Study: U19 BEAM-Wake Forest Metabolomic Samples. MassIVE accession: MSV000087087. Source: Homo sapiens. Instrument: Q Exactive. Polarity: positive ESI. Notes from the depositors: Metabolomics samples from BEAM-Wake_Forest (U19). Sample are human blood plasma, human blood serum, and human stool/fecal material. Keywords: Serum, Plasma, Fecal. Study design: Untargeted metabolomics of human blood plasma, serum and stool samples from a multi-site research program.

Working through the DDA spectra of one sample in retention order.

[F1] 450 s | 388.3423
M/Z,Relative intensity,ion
382.840,0.01,
298.840,0.01,
259.191,0.04,
241.180,0.03,
196.245,0.01,
148.069,0.05,
147.065,0.78,C6H11O4+
133.086,0.03,
131.059,0.01,
130.058,0.07,
129.055,1.00,C6H9O3+
112.048,0.04,
111.044,0.68,C6H7O2+
102.063,0.02,
101.060,0.39,C5H9O2+
97.065,0.02,
91.888,0.02,
89.060,0.05,
83.049,0.05,C5H7O+
71.086,0.20,C5H11+
57.070,0.14,C4H9+ from *CCCC
55.055,0.03,
-> C22H42O4, seen as [M+NH4]+; assigned to Di(2-ethylhexyl) adipate, CCCCC(CC)COC(=O)CCCCC(=O)OCC(CC)CCCC. Class: Fatty Acyls. Confidence 0.92.
Ranked candidates for C22H42O4 [M+NH4]+: 0.92 Di(2-ethylhexyl) adipate, CCCCC(CC)COC(=O)CCCCC(=O)OCC(CC)CCCC | 0.08 none of these

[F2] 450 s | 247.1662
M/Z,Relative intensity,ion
247.167,0.05,C12H19N6+ (precursor)
220.119,0.11,
207.088,0.05,
206.141,0.03,
205.120,0.12,C9H13N6+ (loss of C3H6)
202.109,0.04,
196.203,0.02,
180.097,0.03,
179.093,0.30,
165.114,0.03,
165.077,0.04,
161.082,0.41,C8H9N4+ (loss of C4H10N2)
148.087,0.03,
138.103,0.03,
137.083,0.21,C6H9N4+
125.091,0.06,
124.087,1.00,C6H10N3+
122.072,0.02,
112.087,0.03,
95.060,0.03,
83.061,0.02,
70.065,0.02,
-> Ion formula C12H19N6+; adduct and structure open. Confidence 0.97.

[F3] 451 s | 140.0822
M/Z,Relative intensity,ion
140.082,0.35,C6H10N3O+ (precursor)
123.092,0.06,
123.075,0.03,
122.071,0.46,C6H8N3+ (loss of H2O)
108.068,0.03,
100.051,0.09,C3H6N3O+ (loss of C3H4)
99.092,0.05,
99.075,0.05,
99.055,0.15,C4H7N2O+ (loss of C2H3N)
98.071,1.00,C4H8N3+ (loss of C2H2O)
97.076,0.10,C5H9N2+ (loss of HNCO)
95.060,0.18,C5H7N2+ (loss of CH3NO)
83.060,0.03,
82.065,0.04,C5H8N+ (loss of CH2N2O)
81.045,0.06,C4H5N2+ (loss of C2H5NO)
71.061,0.06,C3H7N2+ (loss of C3H3NO)
70.065,0.04,C4H8N+ (loss of C2H2N2O)
59.061,0.03,
58.066,0.04,C3H8N+ (loss of C3H2N2O)
58.029,0.10,C2H4NO+ (loss of C4H6N2)
57.045,0.04,C2H5N2+ (loss of C4H5NO)
56.050,0.06,C3H6N+ (loss of C3H4N2O)
-> Likely formula C6H9N3O ([M+H]+, ion C6H10N3O+). Confidence 0.85.

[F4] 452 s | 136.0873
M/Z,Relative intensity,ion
136.087,1.00,C7H10N3+ (precursor)
134.072,0.12,
120.056,0.03,C6H6N3+ (loss of CH4)
111.055,0.17,
110.071,0.05,C5H8N3+ (loss of C2H2)
109.076,0.42,C6H9N2+ (loss of HCN)
108.068,0.06,C6H8N2+•
108.056,0.03,C5H6N3+ (loss of C2H4)
97.076,0.05,C5H9N2+ (loss of C2HN)
96.068,0.38,
96.056,0.23,C4H6N3+ (loss of C3H4)
95.060,0.52,C5H7N2+ (loss of C2H3N)
94.053,0.10,C5H6N2+•
93.045,0.15,C5H5N2+ (loss of C2H5N)
83.060,0.05,C4H7N2+ (loss of C3H3N)
81.045,0.05,C4H5N2+ (loss of C3H5N)
69.045,0.06,C3H5N2+ (loss of C4H5N)
68.050,0.13,C4H6N+ (loss of C3H4N2)
56.050,0.12,C3H6N+ (loss of C4H4N2)
55.042,0.14,
55.030,0.06,C2H3N2+ (loss of C5H7N)
54.034,0.07,C3H4N+ (loss of C4H6N2)
-> Ion formula C7H10N3+; adduct and structure open. Confidence 0.94.

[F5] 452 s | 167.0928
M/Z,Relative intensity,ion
167.093,0.11,C7H11N4O+ (precursor)
150.103,0.04,
149.082,0.01,
126.103,0.02,
126.086,0.06,
126.079,0.02,
125.082,1.00,C5H9N4+ (loss of C2H2O)
124.087,0.12,C6H10N3+ (loss of HNCO)
123.092,0.01,
122.071,0.01,
112.087,0.01,
111.092,0.02,
109.076,0.03,
107.061,0.01,
98.071,0.01,
97.076,0.01,
85.076,0.01,
84.081,0.01,
83.061,0.02,
81.045,0.01,
70.065,0.01,
59.061,0.02,
-> Likely formula C7H10N4O ([M+H]+, ion C7H11N4O+). Class: Organonitrogen compounds. Confidence 0.95.
Ranked candidates for C7H10N4O [M+H]+: 0.06 CC(=O)Nc1nc(C)nc(C)n1 (in silico) | 0.05 CC(=O)Nc1nnc(C)c(C)n1 (in silico) | 0.04 N-[6-(methylamino)pyrimidin-4-yl]acetamide, CNc1cc(NC(C)=O)ncn1 | 0.85 none of these

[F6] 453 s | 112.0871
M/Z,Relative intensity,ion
112.087,1.00,C5H10N3+ (precursor)
110.071,0.05,
97.076,0.02,
96.081,0.15,
95.060,0.14,C5H7N2+ (loss of NH3)
94.065,0.03,
85.076,0.09,C4H9N2+ (loss of HCN)
84.081,0.02,
83.061,0.77,C4H7N2+ (loss of CH3N)
72.081,0.03,C4H10N+ (loss of CN2)
72.045,0.03,
71.061,0.23,C3H7N2+ (loss of C2H3N)
71.037,0.03,
70.065,0.39,C4H8N+ (loss of CH2N2)
70.053,0.07,
69.045,0.04,C3H5N2+ (loss of C2H5N)
68.050,0.11,C4H6N+ (loss of CH4N2)
60.045,0.02,
59.061,0.02,
58.066,0.03,C3H8N+ (loss of C2H2N2)
56.050,0.06,C3H6N+ (loss of C2H4N2)
54.034,0.12,C3H4N+ (loss of C2H6N2)
-> Ion formula C5H10N3+; adduct and structure open. Confidence 1.00.

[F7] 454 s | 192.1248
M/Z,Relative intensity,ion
192.125,0.72,C9H14N5+ (precursor)
175.098,0.27,C9H11N4+ (loss of NH3)
151.098,0.56,C7H11N4+ (loss of C2H3N)
150.103,0.43,C8H12N3+ (loss of CH2N2)
150.085,0.21,
149.082,1.00,C7H9N4+ (loss of C2H5N)
136.087,0.23,C7H10N3+ (loss of C2H4N2)
134.072,0.21,C7H8N3+ (loss of C2H6N2)
125.082,0.16,C5H9N4+ (loss of C4H5N)
124.087,0.27,C6H10N3+ (loss of C3H4N2)
122.072,0.22,C6H8N3+ (loss of C3H6N2)
112.087,0.28,C5H10N3+ (loss of C4H4N2)
111.092,0.27,C6H11N2+ (loss of C3H3N3)
110.071,0.48,C5H8N3+ (loss of C4H6N2)
109.076,0.42,C6H9N2+ (loss of C3H5N3)
97.076,0.21,C5H9N2+ (loss of C4H5N3)
95.060,0.17,C5H7N2+ (loss of C4H7N3)
83.060,0.18,C4H7N2+
81.045,0.19,C4H5N2+
68.050,0.19,C4H6N+
67.029,0.18,C3H3N2+
56.050,0.18,C3H6N+
-> Ion formula C9H14N5+; adduct and structure open. Confidence 0.96.

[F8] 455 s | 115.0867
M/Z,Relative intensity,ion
115.087,0.21,C5H11N2O+ (precursor)
99.092,0.09,
98.096,0.19,
98.080,0.06,
98.060,0.17,C5H8NO+ (loss of NH3)
97.076,0.66,C5H9N2+ (loss of H2O)
87.092,0.11,C4H11N2+ (loss of CO)
84.064,0.12,
75.011,0.15,
74.060,0.11,C3H8NO+ (loss of C2H3N)
73.076,0.54,C3H9N2+ (loss of C2H2O)
72.081,1.00,C4H10N+ (loss of HNCO)
71.061,0.18,C3H7N2+ (loss of C2H4O)
70.065,0.93,C4H8N+ (loss of CH3NO)
69.070,0.08,
67.029,0.16,C3H3N2+ (loss of C2H8O)
60.045,0.07,C2H6NO+ (loss of C3H5N)
59.061,0.15,C2H7N2+ (loss of C3H4O)
59.037,0.09,
58.066,0.17,C3H8N+ (loss of C2H3NO)
56.050,0.33,C3H6N+ (loss of C2H5NO)
55.055,0.13,C4H7+ (loss of CH4N2O)
-> Likely formula C5H10N2O ([M+H]+, ion C5H11N2O+). Confidence 0.91.

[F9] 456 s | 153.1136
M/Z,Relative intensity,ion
153.114,0.62,C7H13N4+ (precursor)
136.087,0.37,C7H10N3+ (loss of NH3)
127.051,0.06,
122.072,0.09,C6H8N3+ (loss of CH5N)
114.103,0.06,C5H12N3+ (loss of C2HN)
113.107,0.06,C6H13N2+ (loss of CN2)
112.087,1.00,C5H10N3+ (loss of C2H3N)
111.092,0.49,C6H11N2+ (loss of CH2N2)
111.079,0.53,
110.071,0.42,C5H8N3+ (loss of C2H5N)
109.076,0.18,C6H9N2+ (loss of CH4N2)
97.076,0.16,C5H9N2+ (loss of C2H4N2)
95.060,0.25,C5H7N2+ (loss of C2H6N2)
85.076,0.14,C4H9N2+ (loss of C3H4N2)
83.061,0.09,C4H7N2+ (loss of C3H6N2)
72.081,0.09,C4H10N+ (loss of C3H3N3)
71.061,0.14,C3H7N2+ (loss of C4H6N2)
70.065,0.28,C4H8N+ (loss of C3H5N3)
68.050,0.12,C4H6N+ (loss of C3H7N3)
59.061,0.08,C2H7N2+ (loss of C5H6N2)
58.066,0.05,C3H8N+ (loss of C4H5N3)
56.050,0.08,C3H6N+ (loss of C4H7N3)
-> Ion formula C7H13N4+; adduct and structure open. Confidence 0.98.

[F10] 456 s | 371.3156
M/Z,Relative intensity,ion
277.904,0.04,
244.740,0.04,
235.825,0.04,
210.759,0.04,
200.005,0.04,
147.065,0.67,C6H11O4+
133.086,0.08,
130.059,0.07,
129.055,1.00,C6H9O3+
124.903,0.04,
123.042,0.04,
112.048,0.08,
111.044,0.89,C6H7O2+
101.060,0.58,C5H9O2+
91.888,0.11,
89.060,0.17,
83.049,0.06,C5H7O+
71.086,0.22,C5H11+
57.070,0.18,C4H9+ from *CCCC
55.055,0.06,C4H7+
53.946,0.03,
-> Level 2: Di(2-ethylhexyl) adipate | C22H42O4 | [M+H]+ | CCCCC(CC)COC(=O)CCCCC(=O)OCC(CC)CCCC Regioisomers cannot be ruled out by MS2. Class: Lipids and lipid-like molecules / Fatty Acyls.

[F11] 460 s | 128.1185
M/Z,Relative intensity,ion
128.118,0.17,C6H14N3+ (precursor)
112.095,0.07,
111.092,1.00,C6H11N2+ (loss of NH3)
97.076,0.03,
87.092,0.03,
86.097,0.02,
86.071,0.02,
86.060,0.03,
85.076,0.22,C4H9N2+ (loss of C2H5N)
84.081,0.06,C5H10N+ (loss of CH4N2)
83.061,0.06,C4H7N2+ (loss of C2H7N)
82.065,0.02,
81.045,0.01,
72.081,0.03,
71.069,0.02,
71.061,0.01,
70.065,0.42,C4H8N+ (loss of C2H6N2)
68.050,0.01,
60.045,0.08,
59.061,0.15,C2H7N2+ (loss of C4H7N)
58.066,0.03,
56.050,0.02,
-> Ion formula C6H14N3+; adduct and structure open. Confidence 1.00.

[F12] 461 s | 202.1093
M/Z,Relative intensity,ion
202.109,0.30,C10H12N5+ (precursor)
179.093,0.12,
175.098,0.04,C9H11N4+ (loss of HCN)
163.098,0.04,
162.091,0.02,
162.086,0.08,
162.078,0.03,
161.082,1.00,C8H9N4+ (loss of C2H3N)
136.087,0.04,
134.072,0.06,C7H8N3+ (loss of C3H4N2)
128.144,0.04,
124.087,0.04,C6H10N3+ (loss of C4H2N2)
122.071,0.03,
121.064,0.06,
120.056,0.18,C6H6N3+ (loss of C4H6N2)
119.061,0.03,
107.060,0.03,
95.060,0.03,
93.045,0.10,C5H5N2+
81.045,0.03,
79.029,0.09,C4H3N2+
68.050,0.03,
-> Ion formula C10H12N5+; adduct and structure open. Confidence 0.99.

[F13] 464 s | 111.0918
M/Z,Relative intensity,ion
111.092,1.00,C6H11N2+ (precursor)
109.076,0.04,
97.010,0.02,
95.060,0.12,C5H7N2+ (loss of CH4)
94.065,0.07,C6H8N+ (loss of NH3)
93.045,0.03,
89.002,0.04,
88.004,0.08,
85.076,0.07,C4H9N2+ (loss of C2H2)
84.081,0.03,C5H10N+ (loss of HCN)
83.061,0.16,C4H7N2+ (loss of C2H4)
81.045,0.07,C4H5N2+ (loss of C2H6)
71.061,0.21,C3H7N2+ (loss of C3H4)
71.037,0.03,
70.065,0.40,C4H8N+ (loss of C2H3N)
70.053,0.11,
70.029,0.03,
69.045,0.26,C3H5N2+ (loss of C3H6)
68.050,0.16,C4H6N+ (loss of C2H5N)
58.053,0.02,
56.050,0.05,C3H6N+ (loss of C3H5N)
54.034,0.05,C3H4N+ (loss of C3H7N)
-> Ion formula C6H11N2+; adduct and structure open. Confidence 1.00.

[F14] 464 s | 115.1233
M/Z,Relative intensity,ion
115.123,0.15,C6H15N2+ (precursor)
98.096,0.22,C6H12N+ (loss of NH3)
98.079,0.08,
98.060,0.14,
97.076,0.73,
87.092,0.08,C4H11N2+ (loss of C2H4)
75.011,0.11,
74.060,0.13,
73.084,0.07,
73.076,0.57,C3H9N2+ (loss of C3H6)
73.040,0.10,
72.081,1.00,C4H10N+ (loss of C2H5N)
71.069,0.09,
71.061,0.20,C3H7N2+ (loss of C3H8)
70.065,0.91,C4H8N+ (loss of C2H7N)
69.070,0.10,C5H9+ (loss of CH6N2)
67.029,0.30,
59.061,0.12,C2H7N2+ (loss of C4H8)
59.037,0.12,
58.066,0.23,C3H8N+ (loss of C3H7N)
56.050,0.33,C3H6N+ (loss of C3H9N)
55.055,0.14,C4H7+ (loss of C2H8N2)
-> Likely formula C6H14N2 ([M+H]+, ion C6H15N2+). Confidence 0.95.

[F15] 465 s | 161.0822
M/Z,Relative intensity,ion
161.082,0.93,C8H9N4+ (precursor)
159.067,0.04,
138.067,0.15,
136.087,0.21,
134.072,0.15,C7H8N3+ (loss of HCN)
133.064,0.05,
123.079,0.20,
122.071,0.46,C6H8N3+ (loss of C2HN)
121.064,1.00,C6H7N3+•
120.056,0.83,C6H6N3+ (loss of C2H3N)
119.061,0.07,C7H7N2+ (loss of CH2N2)
97.076,0.07,
96.044,0.05,
95.060,0.09,C5H7N2+ (loss of C3H2N2)
93.045,0.27,C5H5N2+ (loss of C3H4N2)
82.053,0.21,
81.045,0.20,C4H5N2+ (loss of C4H4N2)
80.037,0.26,C4H4N2+•
79.029,0.18,C4H3N2+ (loss of C4H6N2)
68.050,0.12,C4H6N+ (loss of C4H3N3)
67.029,0.04,C3H3N2+ (loss of C5H6N2)
54.034,0.17,C3H4N+
-> Ion formula C8H9N4+; adduct and structure open. Confidence 1.00.

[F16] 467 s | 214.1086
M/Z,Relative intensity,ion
214.109,0.44,C11H12N5+ (precursor)
200.094,0.08,C10H10N5+ (loss of CH2)
188.106,0.15,C10H12N4+•
187.098,0.09,C10H11N4+ (loss of HCN)
175.099,0.27,C9H11N4+ (loss of C2HN)
174.090,1.00,C9H10N4+•
173.083,0.86,C9H9N4+ (loss of C2H3N)
148.087,0.07,C8H10N3+ (loss of C3H2N2)
146.071,0.12,C8H8N3+ (loss of C3H4N2)
136.087,0.11,C7H10N3+ (loss of C4H2N2)
134.072,0.28,C7H8N3+ (loss of C4H4N2)
133.064,0.24,C7H7N3+•
132.056,0.47,C7H6N3+ (loss of C4H6N2)
122.071,0.08,C6H8N3+ (loss of C5H4N2)
107.060,0.12,C6H7N2+
105.045,0.07,C6H5N2+
97.076,0.09,C5H9N2+
93.045,0.09,C5H5N2+
92.037,0.09,
91.029,0.16,C5H3N2+
81.045,0.08,C4H5N2+
54.034,0.08,C3H4N+
-> Ion formula C11H12N5+; adduct and structure open. Confidence 0.96.

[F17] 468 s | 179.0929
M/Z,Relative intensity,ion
179.093,0.22,C8H11N4O+ (precursor)
162.103,0.06,
161.082,0.14,C8H9N4+ (loss of H2O)
139.098,0.06,
138.103,0.11,
138.086,0.08,
138.067,0.05,C6H8N3O+ (loss of C2H3N)
137.083,1.00,C6H9N4+ (loss of C2H2O)
136.087,0.10,C7H10N3+ (loss of HNCO)
124.087,0.05,C6H10N3+ (loss of C2HNO)
122.072,0.07,C6H8N3+ (loss of C2H3NO)
120.056,0.06,C6H6N3+ (loss of C2H5NO)
112.087,0.05,C5H10N3+ (loss of C3HNO)
111.092,0.04,C6H11N2+ (loss of C2N2O)
110.072,0.10,C5H8N3+ (loss of C3H3NO)
97.076,0.08,C5H9N2+ (loss of C3H2N2O)
96.056,0.07,C4H6N3+ (loss of C4H5NO)
95.060,0.26,C5H7N2+ (loss of C3H4N2O)
83.060,0.04,C4H7N2+ (loss of C4H4N2O)
81.045,0.16,C4H5N2+ (loss of C4H6N2O)
68.050,0.05,C4H6N+
56.050,0.04,C3H6N+
-> Ion formula C8H11N4O+; adduct and structure open. Confidence 0.96.

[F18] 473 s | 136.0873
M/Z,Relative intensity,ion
136.087,1.00,C7H10N3+ (precursor)
134.072,0.12,
111.055,0.24,
110.080,0.04,
110.071,0.05,C5H8N3+ (loss of C2H2)
109.076,0.49,C6H9N2+ (loss of HCN)
108.068,0.05,
108.056,0.04,C5H6N3+ (loss of C2H4)
97.076,0.06,C5H9N2+ (loss of C2HN)
96.068,0.41,
96.056,0.16,C4H6N3+ (loss of C3H4)
95.060,0.53,C5H7N2+ (loss of C2H3N)
94.053,0.10,C5H6N2+•
93.045,0.14,C5H5N2+ (loss of C2H5N)
83.061,0.03,C4H7N2+ (loss of C3H3N)
81.045,0.05,C4H5N2+ (loss of C3H5N)
69.045,0.05,C3H5N2+ (loss of C4H5N)
68.050,0.11,C4H6N+ (loss of C3H4N2)
56.050,0.11,C3H6N+ (loss of C4H4N2)
55.042,0.11,
55.030,0.04,C2H3N2+ (loss of C5H7N)
54.034,0.08,C3H4N+ (loss of C4H6N2)
-> Ion formula C7H10N3+; adduct and structure open. Confidence 0.94.

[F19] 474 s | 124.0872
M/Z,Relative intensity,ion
124.087,1.00,C6H10N3+ (precursor)
107.060,0.04,C6H7N2+ (loss of NH3)
97.076,0.01,
96.068,0.01,
95.060,0.02,C5H7N2+ (loss of CH3N)
85.076,0.01,
84.064,0.01,
83.060,0.26,C4H7N2+ (loss of C2H3N)
83.056,0.04,
82.053,0.34,
81.045,0.26,C4H5N2+ (loss of C2H5N)
80.050,0.01,
68.050,0.02,C4H6N+ (loss of C2H4N2)
66.034,0.01,
56.050,0.03,C3H6N+ (loss of C3H4N2)
54.034,0.05,C3H4N+ (loss of C3H6N2)
-> Ion formula C6H10N3+; adduct and structure open. Confidence 1.00.

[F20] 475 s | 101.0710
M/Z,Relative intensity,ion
101.071,0.10,C4H9N2O+ (precursor)
86.084,0.02,
84.081,0.13,
84.045,0.01,
83.069,0.04,
83.060,0.04,
83.024,0.02,
82.065,0.01,
74.097,0.02,
72.081,0.05,
72.069,0.01,
70.065,0.01,
61.040,0.01,
60.081,0.01,
60.045,0.32,C2H6NO+ (loss of C2H3N)
59.061,1.00,C2H7N2+ (loss of C2H2O)
58.066,0.18,C3H8N+ (loss of HNCO)
58.029,0.03,
57.070,0.01,
57.045,0.02,
56.050,0.12,C3H6N+ (loss of CH3NO)
55.055,0.03,
-> Ion formula C4H9N2O+; adduct and structure open. Confidence 1.00.

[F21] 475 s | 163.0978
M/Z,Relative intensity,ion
163.098,0.79,C8H11N4+ (precursor)
148.087,0.02,
140.082,0.09,
137.091,0.04,
136.087,0.47,C7H10N3+ (loss of HCN)
124.087,0.04,C6H10N3+ (loss of C2HN)
124.083,0.03,
123.079,0.40,C6H9N3+•
123.075,0.06,
122.071,1.00,C6H8N3+ (loss of C2H3N)
121.076,0.05,C7H9N2+ (loss of CH2N2)
121.064,0.09,
120.056,0.03,
107.061,0.03,
97.076,0.18,C5H9N2+ (loss of C3H2N2)
95.060,0.11,C5H7N2+ (loss of C3H4N2)
83.060,0.04,C4H7N2+ (loss of C4H4N2)
82.053,0.45,
81.045,0.39,C4H5N2+ (loss of C4H6N2)
80.037,0.10,C4H4N2+•
68.050,0.02,
54.034,0.38,C3H4N+
-> Ion formula C8H11N4+; adduct and structure open. Confidence 1.00.

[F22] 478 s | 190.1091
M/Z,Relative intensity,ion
190.109,0.09,C9H12N5+ (precursor)
173.082,0.04,
167.007,0.03,
150.103,0.03,
150.086,0.06,
149.082,1.00,C7H9N4+ (loss of C2H3N)
148.996,0.03,
148.087,0.18,C8H10N3+ (loss of CH2N2)
141.054,0.03,
124.087,0.06,C6H10N3+ (loss of C3H2N2)
122.071,0.03,
110.071,0.03,
109.076,0.03,
108.064,0.03,
108.056,0.06,C5H6N3+ (loss of C4H6N2)
107.060,0.18,C6H7N2+ (loss of C3H5N3)
85.040,0.06,
81.045,0.03,
80.050,0.08,C5H6N+
68.033,0.03,
67.029,0.79,C3H3N2+
66.034,0.03,
-> Ion formula C9H12N5+; adduct and structure open. Confidence 0.99.

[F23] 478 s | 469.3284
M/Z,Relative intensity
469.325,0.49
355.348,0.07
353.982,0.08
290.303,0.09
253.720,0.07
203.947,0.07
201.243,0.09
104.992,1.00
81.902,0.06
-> No annotation.

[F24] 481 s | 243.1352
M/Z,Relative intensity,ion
243.135,0.18,C12H15N6+ (precursor)
221.123,0.03,
220.119,0.46,
203.113,0.11,
202.109,1.00,C10H12N5+ (loss of C2H3N)
201.113,0.03,
200.094,0.03,
187.099,0.04,
179.093,0.21,
175.098,0.04,C9H11N4+ (loss of C3H4N2)
163.098,0.06,C8H11N4+ (loss of C4H4N2)
162.086,0.08,
161.082,0.79,C8H9N4+ (loss of C4H6N2)
136.087,0.04,
134.071,0.04,
124.087,0.03,
122.071,0.04,
121.064,0.03,
120.056,0.08,C6H6N3+
97.076,0.04,C5H9N2+
91.887,0.06,
81.045,0.04,
-> Ion formula C12H15N6+; adduct and structure open. This ion alone may not settle the call. Confidence 0.97.

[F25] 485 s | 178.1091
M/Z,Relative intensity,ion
178.109,0.17,C8H12N5+ (precursor)
162.103,0.06,
161.082,0.26,C8H9N4+ (loss of NH3)
138.103,0.11,C7H12N3+ (loss of CN2)
137.083,1.00,C6H9N4+ (loss of C2H3N)
136.087,0.25,C7H10N3+ (loss of CH2N2)
136.083,0.09,
124.087,0.07,C6H10N3+ (loss of C2H2N2)
122.072,0.12,C6H8N3+ (loss of C2H4N2)
120.056,0.11,C6H6N3+ (loss of C2H6N2)
111.092,0.05,C6H11N2+ (loss of C2HN3)
110.071,0.15,C5H8N3+ (loss of C3H4N2)
109.076,0.08,C6H9N2+ (loss of C2H3N3)
97.076,0.08,C5H9N2+ (loss of C3H3N3)
96.056,0.12,C4H6N3+ (loss of C4H6N2)
95.060,0.33,C5H7N2+ (loss of C3H5N3)
83.060,0.06,C4H7N2+ (loss of C4H5N3)
81.045,0.23,C4H5N2+ (loss of C4H7N3)
73.029,0.07,
68.050,0.09,C4H6N+
56.050,0.06,C3H6N+
54.034,0.06,C3H4N+
-> Ion formula C8H12N5+; adduct and structure open. Confidence 1.00.
